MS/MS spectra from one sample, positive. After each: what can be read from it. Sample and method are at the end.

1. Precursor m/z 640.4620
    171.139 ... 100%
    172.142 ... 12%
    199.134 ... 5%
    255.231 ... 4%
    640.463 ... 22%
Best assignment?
Likely formula C32H62O11 ([M+NH4]+, ion C32H66NO11+). Class: Fatty Acyls. Eluted at 353 s.
Fragment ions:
- 171.139 C10H19O2+
- 199.134 C11H19O3+
- 255.231 C16H31O2+
- 640.463 C32H66NO11+ precursor
Ranked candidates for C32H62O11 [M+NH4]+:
- CCCCCCCC(=O)OCCOCCOCCOCCOCCOCCOCCOCCOC(=O)CCCCCCC, p=0.49
- CCCCCCCC(=O)OCCOCCOCCOCCOCCOCCOCCOCCOC(=O)C(CC)CCCC, p=0.05
- other, p=0.46

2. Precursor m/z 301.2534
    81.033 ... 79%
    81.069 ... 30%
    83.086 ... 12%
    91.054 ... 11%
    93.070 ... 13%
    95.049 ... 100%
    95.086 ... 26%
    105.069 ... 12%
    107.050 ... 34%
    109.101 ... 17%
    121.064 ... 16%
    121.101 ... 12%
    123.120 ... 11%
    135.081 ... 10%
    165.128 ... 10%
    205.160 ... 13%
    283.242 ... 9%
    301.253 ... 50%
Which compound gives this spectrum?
Ion formula C21H33O+; adduct and structure open. Eluted at 357 s.
Fragment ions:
- 81.033 C5H5O+
- 81.069 C6H9+
- 83.086 C6H11+
- 91.054 C7H7+
- 93.070 C7H9+
- 95.049 C6H7O+
- 95.086 C7H11+
- 105.069 C8H9+ (loss of C13H24O)
- 107.050 C7H7O+ (loss of C14H26)
- 109.101 C8H13+ (loss of C13H20O)
- 121.064 C8H9O+ (loss of C13H24)
- 121.101 C9H13+ (loss of C12H20O)
- 135.081 C9H11O+ (loss of C12H22)
- 165.128 C11H17O+ (loss of C10H16)
- 283.242 C21H31+ (loss of H2O)
- 301.253 C21H33O+ precursor

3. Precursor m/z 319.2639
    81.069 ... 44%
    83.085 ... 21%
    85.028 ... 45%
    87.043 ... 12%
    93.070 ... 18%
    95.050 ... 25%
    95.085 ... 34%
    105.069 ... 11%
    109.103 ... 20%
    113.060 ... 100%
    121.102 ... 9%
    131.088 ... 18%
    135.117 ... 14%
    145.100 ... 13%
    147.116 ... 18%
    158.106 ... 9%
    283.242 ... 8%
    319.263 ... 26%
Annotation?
Ion formula C21H35O2+; adduct and structure open. Eluted at 359 s.
Fragment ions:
- 81.069 C6H9+
- 83.085 C6H11+
- 85.028 C4H5O2+
- 87.043 C4H7O2+
- 93.070 C7H9+
- 95.050 C6H7O+
- 95.085 C7H11+
- 105.069 C8H9+
- 113.060 C6H9O2+
- 121.102 C9H13+ (loss of C12H22O2)
- 135.117 C10H15+ (loss of C11H20O2)
- 145.100 C11H13+ (loss of C10H22O2)
- 147.116 C11H15+ (loss of C10H20O2)
- 283.242 C21H31+ (loss of 2 H2O)
- 319.263 C21H35O2+ precursor
Ranked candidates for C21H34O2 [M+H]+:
- 1-Hydroxy-2,5,12,15-heneicosatetraen-4-one, CCCCCC=CCC=CCCCCCC=CC(=O)C=CCO, p=0.26
- henicosa-12,15,18-triene-2,4-dione, CCC=CCC=CCC=CCCCCCCCC(=O)CC(C)=O, p=0.05
- other, p=0.69

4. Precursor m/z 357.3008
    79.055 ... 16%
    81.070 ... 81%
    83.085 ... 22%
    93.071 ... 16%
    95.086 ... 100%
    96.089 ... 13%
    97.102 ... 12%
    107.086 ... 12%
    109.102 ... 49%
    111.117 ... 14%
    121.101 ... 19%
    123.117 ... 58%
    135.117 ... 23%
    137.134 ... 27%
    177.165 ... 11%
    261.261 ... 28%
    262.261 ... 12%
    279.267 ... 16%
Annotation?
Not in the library, but it fragments like 2,4-dihydroxyheptadecyl acetate (CCCCCCCCCCCCCC(O)CC(O)COC(C)=O) offset by +26.0157 = +C2H2. So [M+H]+ of C21H40O4. Suggests C2H2 more (two carbons and a double bond). The scaffold is a hypothesis. Eluted at 362 s.
Fragment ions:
- 79.055 C6H7+
- 81.070 C6H9+
- 83.085 C6H11+
- 93.071 C7H9+
- 95.086 C7H11+
- 97.102 C7H13+
- 107.086 C8H11+
- 109.102 C8H13+
- 111.117 C8H15+
- 121.101 C9H13+
- 123.117 C9H15+
- 135.117 C10H15+
- 177.165 C13H21+ (loss of C8H20O4)
- 279.267 C19H35O+ (loss of C2H6O3)

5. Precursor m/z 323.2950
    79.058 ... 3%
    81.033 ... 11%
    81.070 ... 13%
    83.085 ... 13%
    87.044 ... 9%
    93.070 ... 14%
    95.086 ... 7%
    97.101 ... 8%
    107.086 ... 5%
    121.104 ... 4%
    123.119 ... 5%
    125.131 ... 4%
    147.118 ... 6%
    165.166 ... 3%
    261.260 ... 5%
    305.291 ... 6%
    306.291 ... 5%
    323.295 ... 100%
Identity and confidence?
Ion formula C21H39O2+; adduct and structure open. Eluted at 368 s.
Fragment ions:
- 81.033 C5H5O+
- 81.070 C6H9+
- 83.085 C6H11+
- 87.044 C4H7O2+
- 93.070 C7H9+
- 95.086 C7H11+
- 97.101 C7H13+
- 107.086 C8H11+
- 323.295 C21H39O2+ precursor

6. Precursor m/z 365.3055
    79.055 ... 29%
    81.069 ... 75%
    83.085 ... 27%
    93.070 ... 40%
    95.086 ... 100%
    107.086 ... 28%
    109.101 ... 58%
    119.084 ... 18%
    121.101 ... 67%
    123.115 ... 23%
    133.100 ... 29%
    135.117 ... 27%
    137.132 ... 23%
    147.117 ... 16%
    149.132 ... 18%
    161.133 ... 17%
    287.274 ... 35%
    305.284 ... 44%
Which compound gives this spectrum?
Ion formula C23H41O3+; adduct and structure open. Eluted at 368 s.
Fragment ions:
- 79.055 C6H7+
- 81.069 C6H9+
- 83.085 C6H11+
- 93.070 C7H9+
- 95.086 C7H11+
- 107.086 C8H11+
- 109.101 C8H13+
- 121.101 C9H13+
- 133.100 C10H13+
- 135.117 C10H15+
- 137.132 C10H17+
- 147.117 C11H15+
- 149.132 C11H17+
- 161.133 C12H17+
- 287.274 C21H35+ (loss of C2H6O3)
- 305.284 C21H37O+ (loss of C2H4O2)

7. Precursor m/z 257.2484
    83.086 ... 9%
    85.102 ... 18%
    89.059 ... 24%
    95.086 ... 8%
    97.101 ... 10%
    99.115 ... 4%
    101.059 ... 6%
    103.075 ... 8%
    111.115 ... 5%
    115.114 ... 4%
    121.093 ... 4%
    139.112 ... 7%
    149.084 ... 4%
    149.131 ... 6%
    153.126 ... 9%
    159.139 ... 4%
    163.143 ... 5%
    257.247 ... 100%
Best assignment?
Ion formula C16H33O2+; adduct and structure open. Class: Fatty Acyls. Eluted at 402 s.
Fragment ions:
- 83.086 C6H11+ (loss of C10H22O2)
- 85.102 C6H13+ (loss of C10H20O2)
- 95.086 C7H11+ (loss of C9H22O2)
- 97.101 C7H13+ (loss of C9H20O2)
- 101.059 C5H9O2+ (loss of C11H24)
- 103.075 C5H11O2+ (loss of C11H22)
- 139.112 C9H15O+ (loss of C7H18O)
- 159.139 C9H19O2+ (loss of C7H14)
- 257.247 C16H33O2+ precursor
Ranked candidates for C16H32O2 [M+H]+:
- Methyl pentadecanoate, CCCCCCCCCCCCCCC(=O)OC, p=0.25
- Palmitic acid, CCCCCCCCCCCCCCCC(=O)O, p=0.06
- 10,13-dimethyltetradecanoic acid, CC(C)CCC(C)CCCCCCCCC(=O)O, p=0.04
- other, p=0.65

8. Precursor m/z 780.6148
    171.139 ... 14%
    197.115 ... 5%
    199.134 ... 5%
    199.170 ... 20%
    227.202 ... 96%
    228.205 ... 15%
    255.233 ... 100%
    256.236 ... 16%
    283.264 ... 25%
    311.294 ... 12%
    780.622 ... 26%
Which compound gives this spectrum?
Likely formula C42H82O11 ([M+NH4]+, ion C42H86NO11+). Eluted at 521 s.
Fragment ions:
- 171.139 C10H19O2+
- 199.134 C11H19O3+
- 199.170 C12H23O2+
- 227.202 C14H27O2+
- 255.233 C16H31O2+
- 283.264 C18H35O2+
- 311.294 C20H39O2+
- 780.622 C42H86NO11+ precursor
Ranked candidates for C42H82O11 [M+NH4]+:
- CCCCCCCCCCCCCC(=O)OCCOCCOCCOCCOCCOCCOCCOCCOC(=O)CCCCCCCCCCC (in silico), p=0.21
- other, p=0.79

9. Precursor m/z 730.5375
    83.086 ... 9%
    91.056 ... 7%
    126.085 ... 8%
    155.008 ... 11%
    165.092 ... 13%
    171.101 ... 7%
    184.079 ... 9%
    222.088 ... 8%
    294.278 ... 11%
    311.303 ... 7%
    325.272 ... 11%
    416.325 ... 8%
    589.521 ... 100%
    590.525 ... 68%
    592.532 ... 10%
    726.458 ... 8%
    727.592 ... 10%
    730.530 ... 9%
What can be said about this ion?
Ion formula C40H77NO8P+; adduct and structure open. Class: Glycerophospholipids. Eluted at 719 s.
Fragment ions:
- 83.086 C6H11+
- 165.092 C10H13O2+
- 171.101 C9H15O3+
- 294.278 C19H36NO+
- 325.272 C20H37O3+
- 589.521 C38H69O4+ (loss of C2H8NO4P)
- 590.525 C34H73NO4P+ (loss of C6H4O4)
- 730.530 C40H77NO8P+ precursor

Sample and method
Sample origin: Homo sapiens
Instrument: maXis
Material: feces (swab extract)
Method: RP C18 LC-MS/MS positive, maXis qTOF
Extract: 90% ethanol
Project: AMG 500 antibiotics 09222016
